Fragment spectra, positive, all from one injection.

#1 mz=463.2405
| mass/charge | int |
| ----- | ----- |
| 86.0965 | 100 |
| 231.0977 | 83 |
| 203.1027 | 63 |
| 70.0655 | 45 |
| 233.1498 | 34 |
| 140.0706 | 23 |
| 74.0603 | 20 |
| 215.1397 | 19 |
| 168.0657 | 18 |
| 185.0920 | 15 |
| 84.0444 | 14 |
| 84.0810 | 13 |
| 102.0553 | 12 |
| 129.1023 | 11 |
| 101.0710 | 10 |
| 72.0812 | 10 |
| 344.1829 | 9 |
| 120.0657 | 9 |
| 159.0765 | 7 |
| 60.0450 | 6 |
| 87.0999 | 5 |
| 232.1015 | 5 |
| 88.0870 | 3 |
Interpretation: Ion C19H35N4O9+, likely [M+H]+ of C19H34N4O9; structure open. Likely class: Polypeptides. Eluted at 44 s.
Ranked candidates for C19H34N4O9 [M+H]+: CC(C)CC(NC(=O)C(CCC(=O)O)NC(=O)C(N)C(C)O)C(=O)NC(C(=O)O)C(C)O (in silico): 0.08; CCC(C)C(NC(=O)C(CCC(=O)O)NC(=O)C(N)C(C)O)C(=O)NC(C(=O)O)C(C)O (in silico): 0.04; none of these: 0.88
Assigned peaks: 233.1498 C10H21N2O4+; 231.0977 C9H15N2O5+; 215.1397 C10H19N2O3+; 203.1027 C8H15N2O4+; 185.0920 C8H13N2O3+; 168.0657 C8H10NO3+; 159.0765 C6H11N2O3+; 140.0706 C7H10NO2+; 129.1023 C6H13N2O+; 120.0657 C4H10NO3+; 102.0553 C4H8NO2+; 101.0710 C4H9N2O+; 86.0965 C5H12N+; 84.0810 C5H10N+; 84.0444 C4H6NO+; 74.0603 C3H8NO+; 72.0812 C4H10N+; 70.0655 C4H8N+; 60.0450 C2H6NO+

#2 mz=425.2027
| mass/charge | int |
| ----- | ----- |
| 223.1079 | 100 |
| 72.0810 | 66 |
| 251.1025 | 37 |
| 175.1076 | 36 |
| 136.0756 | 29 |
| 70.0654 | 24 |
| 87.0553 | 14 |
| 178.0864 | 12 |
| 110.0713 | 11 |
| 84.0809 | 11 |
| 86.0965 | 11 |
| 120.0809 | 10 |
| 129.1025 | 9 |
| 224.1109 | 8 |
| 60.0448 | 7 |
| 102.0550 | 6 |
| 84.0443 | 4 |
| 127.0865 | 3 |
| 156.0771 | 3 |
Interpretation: Ion C19H29N4O7+, likely [M+H]+ of C19H28N4O7; structure open. Likely class: Polypeptides. Eluted at 45 s.
Ranked candidates for C19H28N4O7 [M+H]+: CC(C)C(NC(=O)C(Cc1ccc(O)cc1)NC(=O)C(N)CO)C(=O)NCC(=O)O (in silico): 0.20; none of these: 0.80
Assigned peaks: 251.1025 C12H15N2O4+; 223.1079 C11H15N2O3+; 178.0864 C10H12NO2+; 175.1076 C7H15N2O3+; 136.0756 C8H10NO+; 129.1025 C6H13N2O+; 120.0809 C8H10N+; 110.0713 C5H8N3+; 102.0550 C4H8NO2+; 87.0553 C3H7N2O+; 86.0965 C5H12N+; 84.0809 C5H10N+; 72.0810 C4H10N+; 70.0654 C4H8N+; 60.0448 C2H6NO+

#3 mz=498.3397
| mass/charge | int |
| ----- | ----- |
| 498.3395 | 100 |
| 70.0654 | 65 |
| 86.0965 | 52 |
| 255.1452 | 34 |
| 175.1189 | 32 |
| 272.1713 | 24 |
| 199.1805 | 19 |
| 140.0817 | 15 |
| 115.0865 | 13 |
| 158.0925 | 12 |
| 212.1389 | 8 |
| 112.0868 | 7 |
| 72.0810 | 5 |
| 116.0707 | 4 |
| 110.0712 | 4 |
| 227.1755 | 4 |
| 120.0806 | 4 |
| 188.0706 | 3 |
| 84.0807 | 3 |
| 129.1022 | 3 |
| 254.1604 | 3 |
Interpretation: Ion formula C23H44N7O5+; adduct and structure open. Likely class: Polypeptides. Eluted at 48 s.
Assigned peaks: 498.3395 C23H44N7O5+ (precursor); 272.1713 C11H22N5O3+; 255.1452 C11H19N4O3+; 254.1604 C11H20N5O2+; 227.1755 C12H23N2O2+; 212.1389 C10H18N3O2+; 199.1805 C11H23N2O+; 188.0706 C11H10NO2+; 175.1189 C6H15N4O2+; 158.0925 C6H12N3O2+; 140.0817 C6H10N3O+; 129.1022 C6H13N2O+; 120.0806 C8H10N+; 116.0707 C5H10NO2+; 115.0865 C5H11N2O+; 112.0868 C5H10N3+; 110.0712 C5H8N3+; 86.0965 C5H12N+; 84.0807 C5H10N+; 72.0810 C4H10N+; 70.0654 C4H8N+

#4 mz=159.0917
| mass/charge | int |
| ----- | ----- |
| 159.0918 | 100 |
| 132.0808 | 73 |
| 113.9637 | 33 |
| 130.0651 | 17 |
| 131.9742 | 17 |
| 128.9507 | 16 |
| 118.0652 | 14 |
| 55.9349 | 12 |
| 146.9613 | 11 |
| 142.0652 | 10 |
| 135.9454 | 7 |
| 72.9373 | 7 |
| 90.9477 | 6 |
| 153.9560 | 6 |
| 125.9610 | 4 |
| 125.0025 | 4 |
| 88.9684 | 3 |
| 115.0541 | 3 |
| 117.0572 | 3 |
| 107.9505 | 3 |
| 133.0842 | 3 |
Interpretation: Ion formula C10H11N2+; adduct and structure open. Eluted at 51 s.
Assigned peaks: 159.0918 C10H11N2+ (precursor); 142.0652 C10H8N+; 132.0808 C9H10N+; 130.0651 C9H8N+; 118.0652 C8H8N+; 115.0541 C9H7+

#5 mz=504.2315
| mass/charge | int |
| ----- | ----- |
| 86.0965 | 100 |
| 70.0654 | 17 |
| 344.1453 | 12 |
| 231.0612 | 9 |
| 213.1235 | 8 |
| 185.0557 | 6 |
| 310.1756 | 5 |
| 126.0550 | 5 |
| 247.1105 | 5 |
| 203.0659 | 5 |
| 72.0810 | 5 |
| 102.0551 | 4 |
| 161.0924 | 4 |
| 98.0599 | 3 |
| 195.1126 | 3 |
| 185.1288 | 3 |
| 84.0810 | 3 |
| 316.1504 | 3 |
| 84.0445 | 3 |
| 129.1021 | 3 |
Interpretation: Ion C20H34N5O10+, likely [M+H]+ of C20H33N5O10; structure open. Eluted at 53 s.
Assigned peaks: 344.1453 C14H22N3O7+; 310.1756 C15H24N3O4+; 231.0612 C8H11N2O6+; 213.1235 C10H17N2O3+; 203.0659 C7H11N2O5+; 185.0557 C7H9N2O4+; 161.0924 C6H13N2O3+; 126.0550 C6H8NO2+; 102.0551 C4H8NO2+; 86.0965 C5H12N+; 72.0810 C4H10N+; 70.0654 C4H8N+

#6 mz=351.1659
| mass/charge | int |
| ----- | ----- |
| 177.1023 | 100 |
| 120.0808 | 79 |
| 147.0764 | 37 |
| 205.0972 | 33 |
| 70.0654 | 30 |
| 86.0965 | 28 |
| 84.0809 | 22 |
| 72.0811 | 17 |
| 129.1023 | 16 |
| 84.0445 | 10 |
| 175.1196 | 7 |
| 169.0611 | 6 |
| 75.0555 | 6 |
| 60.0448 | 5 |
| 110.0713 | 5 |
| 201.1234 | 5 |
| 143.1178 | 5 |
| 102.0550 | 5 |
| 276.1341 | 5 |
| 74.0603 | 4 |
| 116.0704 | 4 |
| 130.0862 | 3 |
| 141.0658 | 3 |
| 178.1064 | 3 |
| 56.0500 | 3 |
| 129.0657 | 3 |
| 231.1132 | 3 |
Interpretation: Ion C16H23N4O5+, likely [M+H]+ of C16H22N4O5; structure open. Eluted at 54 s.
Ranked candidates for C16H22N4O5 [M+H]+: Gly-Phe-Gln, NCC(=O)NC(Cc1ccccc1)C(=O)NC(CCC(N)=O)C(=O)O: 0.47; none of these: 0.53
Assigned peaks: 276.1341 C14H18N3O3+; 205.0972 C11H13N2O2+; 201.1234 C9H17N2O3+; 177.1023 C10H13N2O+; 175.1196 C6H15N4O2+; 169.0611 C7H9N2O3+; 147.0764 C5H11N2O3+; 143.1178 C7H15N2O+; 129.1023 C6H13N2O+; 120.0808 C8H10N+; 110.0713 C5H8N3+; 102.0550 C4H8NO2+; 86.0965 C5H12N+; 84.0809 C5H10N+; 84.0445 C4H6NO+; 75.0555 C2H7N2O+; 74.0603 C3H8NO+; 72.0811 C4H10N+; 70.0654 C4H8N+; 60.0448 C2H6NO+

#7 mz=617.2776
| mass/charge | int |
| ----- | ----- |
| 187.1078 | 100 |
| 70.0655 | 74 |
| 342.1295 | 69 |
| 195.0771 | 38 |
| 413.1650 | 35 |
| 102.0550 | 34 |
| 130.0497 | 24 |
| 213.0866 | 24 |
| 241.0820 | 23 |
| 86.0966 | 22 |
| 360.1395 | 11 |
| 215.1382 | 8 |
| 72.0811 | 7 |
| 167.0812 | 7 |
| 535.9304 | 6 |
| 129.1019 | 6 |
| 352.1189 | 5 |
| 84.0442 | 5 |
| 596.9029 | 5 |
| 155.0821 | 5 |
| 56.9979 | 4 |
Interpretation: Ion C25H41N6O12+, likely [M+H]+ of C25H40N6O12; structure open. Eluted at 55 s.
Ranked candidates for C25H40N6O12 [M+H]+: CC(=O)NC(CO)C(=O)NC(CCC(=O)O)C(=O)NC(C(=O)NC(C)C(=O)N1CCCC1C(=O)NC(C)C(=O)O)C(C)O (in silico): 0.12; none of these: 0.88
Assigned peaks: 360.1395 C14H22N3O8+; 352.1189 C8H22N3O12+; 342.1295 C14H20N3O7+; 241.0820 C10H13N2O5+; 215.1382 C10H19N2O3+; 213.0866 C9H13N2O4+; 195.0771 C9H11N2O3+; 187.1078 C8H15N2O3+; 167.0812 C8H11N2O2+; 155.0821 C7H11N2O2+; 130.0497 C5H8NO3+; 129.1019 C6H13N2O+; 102.0550 C4H8NO2+; 86.0966 C5H12N+; 84.0442 C4H6NO+; 72.0811 C4H10N+; 70.0655 C4H8N+

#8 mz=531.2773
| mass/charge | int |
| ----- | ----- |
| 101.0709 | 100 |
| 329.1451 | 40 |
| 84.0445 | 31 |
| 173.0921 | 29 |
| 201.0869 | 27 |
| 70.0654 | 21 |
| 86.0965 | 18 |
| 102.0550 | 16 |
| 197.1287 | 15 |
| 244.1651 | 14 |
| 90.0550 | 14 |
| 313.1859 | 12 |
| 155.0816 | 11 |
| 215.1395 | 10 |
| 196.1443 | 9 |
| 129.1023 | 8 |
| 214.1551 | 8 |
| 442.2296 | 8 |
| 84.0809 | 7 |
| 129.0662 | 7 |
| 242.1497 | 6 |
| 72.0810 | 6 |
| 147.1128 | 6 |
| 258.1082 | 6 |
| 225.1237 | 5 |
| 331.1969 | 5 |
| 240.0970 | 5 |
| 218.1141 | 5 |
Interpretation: Ion C22H39N6O9+, likely [M+H]+ of C22H38N6O9; structure open. Likely class: Carboxylic acids and derivatives. Eluted at 56 s.
Assigned peaks: 442.2296 C19H32N5O7+; 331.1969 C14H27N4O5+; 329.1451 C13H21N4O6+; 258.1082 C10H16N3O5+; 244.1651 C11H22N3O3+; 242.1497 C11H20N3O3+; 225.1237 C11H17N2O3+; 218.1141 C8H16N3O4+; 215.1395 C10H19N2O3+; 214.1551 C10H20N3O2+; 201.0869 C8H13N2O4+; 197.1287 C10H17N2O2+; 196.1443 C10H18N3O+; 173.0921 C7H13N2O3+; 155.0816 C7H11N2O2+; 147.1128 C6H15N2O2+; 129.1023 C6H13N2O+; 129.0662 C5H9N2O2+; 102.0550 C4H8NO2+; 101.0709 C4H9N2O+; 90.0550 C3H8NO2+; 86.0965 C5H12N+; 84.0809 C5H10N+; 84.0445 C4H6NO+; 72.0810 C4H10N+; 70.0654 C4H8N+

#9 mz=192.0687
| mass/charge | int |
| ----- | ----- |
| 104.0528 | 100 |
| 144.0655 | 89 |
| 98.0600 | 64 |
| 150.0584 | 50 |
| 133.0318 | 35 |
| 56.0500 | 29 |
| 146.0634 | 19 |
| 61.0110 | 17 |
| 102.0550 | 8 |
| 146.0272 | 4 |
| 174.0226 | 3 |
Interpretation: Level 2: N-acetyl-dl-methionine | C7H13NO3S | [M+H]+ | CSCCC(NC(C)=O)C(=O)O The isomer CCCC(=O)NC(CS)C(=O)O fits about as well. Eluted at 58 s.
Assigned peaks: 150.0584 C5H12NO2S+; 146.0634 C6H12NOS+; 144.0655 C6H10NO3+; 133.0318 C5H9O2S+; 104.0528 C4H10NS+; 102.0550 C4H8NO2+; 98.0600 C5H8NO+; 61.0110 C2H5S+; 56.0500 C3H6N+

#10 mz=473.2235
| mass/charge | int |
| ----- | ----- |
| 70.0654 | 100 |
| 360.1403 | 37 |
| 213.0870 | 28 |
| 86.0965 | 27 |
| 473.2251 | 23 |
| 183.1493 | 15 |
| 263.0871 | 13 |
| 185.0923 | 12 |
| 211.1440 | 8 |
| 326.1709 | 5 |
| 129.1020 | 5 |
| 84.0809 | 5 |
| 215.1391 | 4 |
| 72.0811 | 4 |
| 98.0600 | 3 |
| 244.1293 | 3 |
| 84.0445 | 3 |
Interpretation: Ion C20H33N4O9+, likely [M+H]+ of C20H32N4O9; structure open. Likely class: Polypeptides. Eluted at 59 s.
Ranked candidates for C20H32N4O9 [M+H]+: CCC(C)C(N)C(=O)N1CCCC1C(=O)NC(CC(=O)O)C(=O)NC(CCC(=O)O)C(=O)O (in silico): 0.09; CC(C)CC(N)C(=O)N1CCCC1C(=O)NC(CC(=O)O)C(=O)NC(CCC(=O)O)C(=O)O (in silico): 0.08; none of these: 0.83
Assigned peaks: 473.2251 C20H33N4O9+ (precursor); 360.1403 C14H22N3O8+; 326.1709 C15H24N3O5+; 263.0871 C9H15N2O7+; 215.1391 C10H19N2O3+; 213.0870 C9H13N2O4+; 211.1440 C11H19N2O2+; 185.0923 C8H13N2O3+; 183.1493 C10H19N2O+; 129.1020 C6H13N2O+; 86.0965 C5H12N+; 84.0809 C5H10N+; 70.0654 C4H8N+

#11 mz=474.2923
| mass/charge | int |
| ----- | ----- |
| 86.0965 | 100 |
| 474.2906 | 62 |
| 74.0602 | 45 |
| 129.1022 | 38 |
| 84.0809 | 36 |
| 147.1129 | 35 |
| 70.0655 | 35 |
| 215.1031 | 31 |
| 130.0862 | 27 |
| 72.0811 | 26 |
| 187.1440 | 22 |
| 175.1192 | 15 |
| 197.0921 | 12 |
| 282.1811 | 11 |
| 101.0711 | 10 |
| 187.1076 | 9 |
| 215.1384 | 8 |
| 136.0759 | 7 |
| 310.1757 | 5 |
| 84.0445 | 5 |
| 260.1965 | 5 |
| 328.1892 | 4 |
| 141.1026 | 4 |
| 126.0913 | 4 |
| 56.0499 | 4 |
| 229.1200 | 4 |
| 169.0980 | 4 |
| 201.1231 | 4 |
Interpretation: Ion C21H40N5O7+, likely [M+H]+ of C21H39N5O7; structure open. Eluted at 73 s.
Assigned peaks: 474.2906 C21H40N5O7+ (precursor); 310.1757 C15H24N3O4+; 282.1811 C14H24N3O3+; 260.1965 C12H26N3O3+; 215.1384 C10H19N2O3+; 215.1031 C9H15N2O4+; 197.0921 C9H13N2O3+; 187.1440 C9H19N2O2+; 187.1076 C8H15N2O3+; 175.1192 C6H15N4O2+; 147.1129 C6H15N2O2+; 141.1026 C7H13N2O+; 136.0759 C8H10NO+; 130.0862 C6H12NO2+; 129.1022 C6H13N2O+; 126.0913 C7H12NO+; 101.0711 C4H9N2O+; 86.0965 C5H12N+; 84.0809 C5H10N+; 84.0445 C4H6NO+; 74.0602 C3H8NO+; 72.0811 C4H10N+; 70.0655 C4H8N+; 56.0499 C3H6N+

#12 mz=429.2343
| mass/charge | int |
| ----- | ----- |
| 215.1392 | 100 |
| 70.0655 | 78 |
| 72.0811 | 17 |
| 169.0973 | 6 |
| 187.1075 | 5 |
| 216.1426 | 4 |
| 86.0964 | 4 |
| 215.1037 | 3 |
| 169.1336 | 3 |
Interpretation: Ion C19H33N4O7+, likely [M+H]+ of C19H32N4O7; structure open. Likely class: Polypeptides. Eluted at 80 s.
Ranked candidates for C19H32N4O7 [M+H]+: CC(C)C(N)C(=O)NC(CC(=O)O)C(=O)N1CCCC1C(=O)NC(C(=O)O)C(C)C (in silico): 0.22; none of these: 0.78
Assigned peaks: 215.1392 C10H19N2O3+; 187.1075 C8H15N2O3+; 169.0973 C8H13N2O2+; 86.0964 C5H12N+; 72.0811 C4H10N+; 70.0655 C4H8N+

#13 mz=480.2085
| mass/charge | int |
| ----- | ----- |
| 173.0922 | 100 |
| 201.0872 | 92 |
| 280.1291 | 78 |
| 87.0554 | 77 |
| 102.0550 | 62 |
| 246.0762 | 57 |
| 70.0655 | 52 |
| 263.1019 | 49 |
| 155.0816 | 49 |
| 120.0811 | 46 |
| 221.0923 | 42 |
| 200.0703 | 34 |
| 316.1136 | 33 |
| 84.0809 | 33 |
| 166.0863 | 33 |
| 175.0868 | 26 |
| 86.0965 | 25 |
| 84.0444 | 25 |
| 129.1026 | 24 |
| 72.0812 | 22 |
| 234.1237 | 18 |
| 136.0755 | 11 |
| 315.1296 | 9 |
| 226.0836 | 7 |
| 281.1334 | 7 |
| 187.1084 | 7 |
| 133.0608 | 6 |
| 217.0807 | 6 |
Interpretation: Ion C21H30N5O8+, likely [M+H]+ of C21H29N5O8; structure open. Eluted at 84 s.
Ranked candidates for C21H29N5O8 [M+H]+: CC(N)C(=O)NC(CCC(=O)O)C(=O)NC(CC(N)=O)C(=O)NC(Cc1ccccc1)C(=O)O (in silico): 0.16; CC(NC(=O)C(N)CCC(=O)O)C(=O)NC(CC(N)=O)C(=O)NC(Cc1ccccc1)C(=O)O (in silico): 0.05; none of these: 0.79
Assigned peaks: 316.1136 C12H18N3O7+; 315.1296 C12H19N4O6+; 280.1291 C13H18N3O4+; 263.1019 C13H15N2O4+; 246.0762 C13H12NO4+; 234.1237 C12H16N3O2+; 221.0923 C11H13N2O3+; 201.0872 C8H13N2O4+; 200.0703 C12H10NO2+; 187.1084 C8H15N2O3+; 175.0868 C10H11N2O+; 173.0922 C7H13N2O3+; 166.0863 C9H12NO2+; 155.0816 C7H11N2O2+; 136.0755 C8H10NO+; 133.0608 C4H9N2O3+; 129.1026 C6H13N2O+; 120.0811 C8H10N+; 102.0550 C4H8NO2+; 87.0554 C3H7N2O+; 86.0965 C5H12N+; 84.0809 C5H10N+; 84.0444 C4H6NO+; 72.0812 C4H10N+; 70.0655 C4H8N+

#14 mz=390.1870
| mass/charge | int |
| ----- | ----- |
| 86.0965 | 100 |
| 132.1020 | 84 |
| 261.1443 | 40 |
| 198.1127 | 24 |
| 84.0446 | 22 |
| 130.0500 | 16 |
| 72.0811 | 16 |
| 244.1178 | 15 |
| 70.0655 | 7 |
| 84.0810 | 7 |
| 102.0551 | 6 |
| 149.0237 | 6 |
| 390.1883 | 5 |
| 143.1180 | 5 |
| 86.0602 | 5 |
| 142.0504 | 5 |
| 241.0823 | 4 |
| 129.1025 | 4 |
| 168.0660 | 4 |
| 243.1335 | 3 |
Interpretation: Ion C16H28N3O8+, likely [M+H]+ of C16H27N3O8; structure open. Likely class: Carboxylic acids and derivatives. Eluted at 89 s.
Ranked candidates for C16H27N3O8 [M+H]+: CC(C)CC(NC(=O)CCC(N)C(=O)O)C(=O)NC(CCC(=O)O)C(=O)O: 0.23; CC(C)CC(NC(=O)CCC(NC(=O)CCC(N)C(=O)O)C(=O)O)C(=O)O (in silico): 0.16; none of these: 0.61
Assigned peaks: 390.1883 C16H28N3O8+ (precursor); 261.1443 C11H21N2O5+; 244.1178 C11H18NO5+; 198.1127 C10H16NO3+; 149.0237 C8H5O3+; 143.1180 C7H15N2O+; 142.0504 C6H8NO3+; 132.1020 C6H14NO2+; 130.0500 C5H8NO3+; 102.0551 C4H8NO2+; 86.0965 C5H12N+; 86.0602 C4H8NO+; 84.0810 C5H10N+; 84.0446 C4H6NO+; 72.0811 C4H10N+; 70.0655 C4H8N+

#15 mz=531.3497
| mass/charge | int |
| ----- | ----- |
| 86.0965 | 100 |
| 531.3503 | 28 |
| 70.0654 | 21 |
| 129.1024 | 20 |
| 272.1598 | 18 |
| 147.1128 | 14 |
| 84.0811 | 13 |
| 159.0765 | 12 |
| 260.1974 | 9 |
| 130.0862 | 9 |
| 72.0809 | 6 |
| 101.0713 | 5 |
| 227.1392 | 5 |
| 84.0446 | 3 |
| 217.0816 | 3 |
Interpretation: Ion formula C24H47N6O7+; adduct and structure open. Likely class: Polypeptides. Eluted at 90 s.
Assigned peaks: 531.3503 C24H47N6O7+ (precursor); 272.1598 C12H22N3O4+; 260.1974 C12H26N3O3+; 227.1392 C11H19N2O3+; 159.0765 C6H11N2O3+; 147.1128 C6H15N2O2+; 130.0862 C6H12NO2+; 129.1024 C6H13N2O+; 101.0713 C4H9N2O+; 86.0965 C5H12N+; 84.0811 C5H10N+; 72.0809 C4H10N+; 70.0654 C4H8N+

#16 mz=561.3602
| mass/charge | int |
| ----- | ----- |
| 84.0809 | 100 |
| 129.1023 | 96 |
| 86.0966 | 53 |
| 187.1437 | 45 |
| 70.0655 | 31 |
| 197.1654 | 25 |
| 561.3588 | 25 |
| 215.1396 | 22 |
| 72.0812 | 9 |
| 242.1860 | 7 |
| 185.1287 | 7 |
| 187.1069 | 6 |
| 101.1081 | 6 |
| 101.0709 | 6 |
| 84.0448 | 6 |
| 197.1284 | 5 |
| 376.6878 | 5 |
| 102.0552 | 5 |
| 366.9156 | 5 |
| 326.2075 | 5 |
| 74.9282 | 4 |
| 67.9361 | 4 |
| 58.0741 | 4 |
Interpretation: Ion C25H49N6O8+, likely [M+H]+ of C25H48N6O8; structure open. Eluted at 97 s.
Assigned peaks: 561.3588 C25H49N6O8+ (precursor); 326.2075 C16H28N3O4+; 242.1860 C12H24N3O2+; 215.1396 C10H19N2O3+; 197.1654 C11H21N2O+; 197.1284 C10H17N2O2+; 187.1437 C9H19N2O2+; 185.1287 C9H17N2O2+; 129.1023 C6H13N2O+; 102.0552 C4H8NO2+; 101.1081 C5H13N2+; 101.0709 C4H9N2O+; 86.0966 C5H12N+; 84.0809 C5H10N+; 84.0448 C4H6NO+; 72.0812 C4H10N+; 70.0655 C4H8N+

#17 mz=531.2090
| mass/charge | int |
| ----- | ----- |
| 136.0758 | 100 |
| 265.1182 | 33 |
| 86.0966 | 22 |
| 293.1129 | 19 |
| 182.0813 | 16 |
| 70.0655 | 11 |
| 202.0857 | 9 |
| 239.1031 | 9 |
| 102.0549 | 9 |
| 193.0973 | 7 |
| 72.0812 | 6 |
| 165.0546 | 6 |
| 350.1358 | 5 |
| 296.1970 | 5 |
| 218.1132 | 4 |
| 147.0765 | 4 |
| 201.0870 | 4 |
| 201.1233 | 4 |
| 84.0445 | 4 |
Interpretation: Ion C25H31N4O9+, likely [M+H]+ of C25H30N4O9; structure open. Eluted at 98 s.
Ranked candidates for C25H30N4O9 [M+H]+: NC(Cc1ccc(O)cc1)C(=O)NC(CCC(=O)O)C(=O)NCC(=O)NC(Cc1ccc(O)cc1)C(=O)O (in silico): 0.21; none of these: 0.79
Assigned peaks: 350.1358 C16H20N3O6+; 296.1970 C15H26N3O3+; 293.1129 C14H17N2O5+; 265.1182 C13H17N2O4+; 239.1031 C11H15N2O4+; 218.1132 C8H16N3O4+; 202.0857 C12H12NO2+; 193.0973 C10H13N2O2+; 182.0813 C9H12NO3+; 165.0546 C9H9O3+; 147.0765 C5H11N2O3+; 136.0758 C8H10NO+; 102.0549 C4H8NO2+; 86.0966 C5H12N+; 72.0812 C4H10N+; 70.0655 C4H8N+

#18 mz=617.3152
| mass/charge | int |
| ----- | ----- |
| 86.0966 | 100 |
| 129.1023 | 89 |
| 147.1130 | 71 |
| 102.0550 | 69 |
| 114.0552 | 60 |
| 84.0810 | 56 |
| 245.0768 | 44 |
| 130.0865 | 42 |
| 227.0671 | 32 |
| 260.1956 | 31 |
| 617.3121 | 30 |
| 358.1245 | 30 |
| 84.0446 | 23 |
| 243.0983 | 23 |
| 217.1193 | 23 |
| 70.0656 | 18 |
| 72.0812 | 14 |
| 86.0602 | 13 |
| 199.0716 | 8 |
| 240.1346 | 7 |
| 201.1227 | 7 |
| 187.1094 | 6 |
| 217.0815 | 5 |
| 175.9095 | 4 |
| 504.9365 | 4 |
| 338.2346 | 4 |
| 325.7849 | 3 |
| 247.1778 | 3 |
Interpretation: Ion C26H45N6O11+, likely [M+H]+ of C26H44N6O11; structure open. Likely class: Polypeptides. Eluted at 101 s.
Ranked candidates for C26H44N6O11 [M+H]+: CCC(C)C(NC(=O)C(CC(=O)O)NC(=O)C(CCC(=O)O)NC(=O)C(C)NC(C)=O)C(=O)NC(CCCCN)C(=O)O (in silico): 0.17; none of these: 0.83
Assigned peaks: 617.3121 C26H45N6O11+ (precursor); 358.1245 C14H20N3O8+; 245.0768 C9H13N2O6+; 240.1346 C11H18N3O3+; 217.0815 C8H13N2O5+; 201.1227 C9H17N2O3+; 199.0716 C8H11N2O4+; 147.1130 C6H15N2O2+; 130.0865 C6H12NO2+; 129.1023 C6H13N2O+; 114.0552 C5H8NO2+; 102.0550 C4H8NO2+; 86.0966 C5H12N+; 86.0602 C4H8NO+; 84.0810 C5H10N+; 84.0446 C4H6NO+; 72.0812 C4H10N+; 70.0656 C4H8N+

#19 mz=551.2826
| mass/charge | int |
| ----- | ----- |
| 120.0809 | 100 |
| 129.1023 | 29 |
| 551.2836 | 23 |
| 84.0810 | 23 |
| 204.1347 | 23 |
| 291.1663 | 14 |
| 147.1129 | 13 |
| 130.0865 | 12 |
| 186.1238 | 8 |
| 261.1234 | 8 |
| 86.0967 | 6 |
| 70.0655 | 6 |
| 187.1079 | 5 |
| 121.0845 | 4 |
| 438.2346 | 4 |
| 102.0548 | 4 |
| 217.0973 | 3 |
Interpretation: Ion C25H39N6O8+, likely [M+H]+ of C25H38N6O8; structure open. Likely class: Polypeptides. Eluted at 102 s.
Ranked candidates for C25H38N6O8 [M+H]+: CC(=O)NC(C)C(=O)NC(Cc1ccccc1)C(=O)NC(CO)C(=O)NCC(=O)NC(CCCCN)C(=O)O (in silico): 0.21; none of these: 0.79
Assigned peaks: 551.2836 C25H39N6O8+ (precursor); 291.1663 C11H23N4O5+; 261.1234 C14H17N2O3+; 204.1347 C8H18N3O3+; 187.1079 C8H15N2O3+; 186.1238 C8H16N3O2+; 147.1129 C6H15N2O2+; 130.0865 C6H12NO2+; 129.1023 C6H13N2O+; 120.0809 C8H10N+; 86.0967 C5H12N+; 84.0810 C5H10N+; 70.0655 C4H8N+

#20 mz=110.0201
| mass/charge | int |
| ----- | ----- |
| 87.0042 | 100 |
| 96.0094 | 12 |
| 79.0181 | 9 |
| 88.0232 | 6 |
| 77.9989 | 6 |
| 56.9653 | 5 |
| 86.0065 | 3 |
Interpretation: No confident match or formula. Eluted at 103 s.

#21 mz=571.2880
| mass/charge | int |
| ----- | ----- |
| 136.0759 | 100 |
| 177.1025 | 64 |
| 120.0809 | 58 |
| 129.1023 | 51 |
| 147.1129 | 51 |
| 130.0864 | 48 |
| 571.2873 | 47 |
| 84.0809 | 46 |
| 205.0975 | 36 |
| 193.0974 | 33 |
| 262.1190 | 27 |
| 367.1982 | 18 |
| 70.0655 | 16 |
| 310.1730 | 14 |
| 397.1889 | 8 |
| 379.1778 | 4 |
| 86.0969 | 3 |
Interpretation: Ion C28H39N6O7+, likely [M+H]+ of C28H38N6O7; structure open. Likely class: Polypeptides. Eluted at 109 s.
Ranked candidates for C28H38N6O7 [M+H]+: NCCCCC(NC(=O)C(Cc1ccc(O)cc1)NC(=O)CNC(=O)C(Cc1ccccc1)NC(=O)CN)C(=O)O (in silico): 0.22; NCCCCC(NC(=O)C(Cc1ccccc1)NC(=O)CNC(=O)CNC(=O)C(N)Cc1ccc(O)cc1)C(=O)O: 0.03; none of these: 0.75
Assigned peaks: 571.2873 C28H39N6O7+ (precursor); 367.1982 C17H27N4O5+; 310.1730 C10H24N5O6+; 262.1190 C13H16N3O3+; 205.0975 C11H13N2O2+; 193.0974 C10H13N2O2+; 177.1025 C10H13N2O+; 147.1129 C6H15N2O2+; 136.0759 C8H10NO+; 130.0864 C6H12NO2+; 129.1023 C6H13N2O+; 120.0809 C8H10N+; 84.0809 C5H10N+; 70.0655 C4H8N+

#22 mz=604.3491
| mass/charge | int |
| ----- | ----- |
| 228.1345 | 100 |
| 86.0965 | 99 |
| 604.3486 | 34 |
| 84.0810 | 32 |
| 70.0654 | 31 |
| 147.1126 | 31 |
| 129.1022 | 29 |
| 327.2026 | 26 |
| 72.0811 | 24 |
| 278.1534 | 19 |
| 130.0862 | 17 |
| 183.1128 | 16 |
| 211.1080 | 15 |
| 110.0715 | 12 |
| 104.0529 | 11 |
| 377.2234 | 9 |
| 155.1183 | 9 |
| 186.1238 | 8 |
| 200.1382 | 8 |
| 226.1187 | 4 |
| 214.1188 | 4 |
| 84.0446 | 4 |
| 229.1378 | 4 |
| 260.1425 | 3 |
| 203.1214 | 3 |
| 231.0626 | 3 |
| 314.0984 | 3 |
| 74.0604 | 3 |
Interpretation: Ion C26H50N7O7S+, likely [M+H]+ of C26H49N7O7S; structure open. Eluted at 114 s.
Assigned peaks: 604.3486 C26H50N7O7S+ (precursor); 327.2026 C15H27N4O4+; 228.1345 C10H18N3O3+; 226.1187 C10H16N3O3+; 214.1188 C9H16N3O3+; 211.1080 C10H15N2O3+; 186.1238 C8H16N3O2+; 183.1128 C9H15N2O2+; 155.1183 C8H15N2O+; 147.1126 C6H15N2O2+; 130.0862 C6H12NO2+; 129.1022 C6H13N2O+; 110.0715 C5H8N3+; 104.0529 C4H10NS+; 86.0965 C5H12N+; 84.0810 C5H10N+; 84.0446 C4H6NO+; 72.0811 C4H10N+; 70.0654 C4H8N+
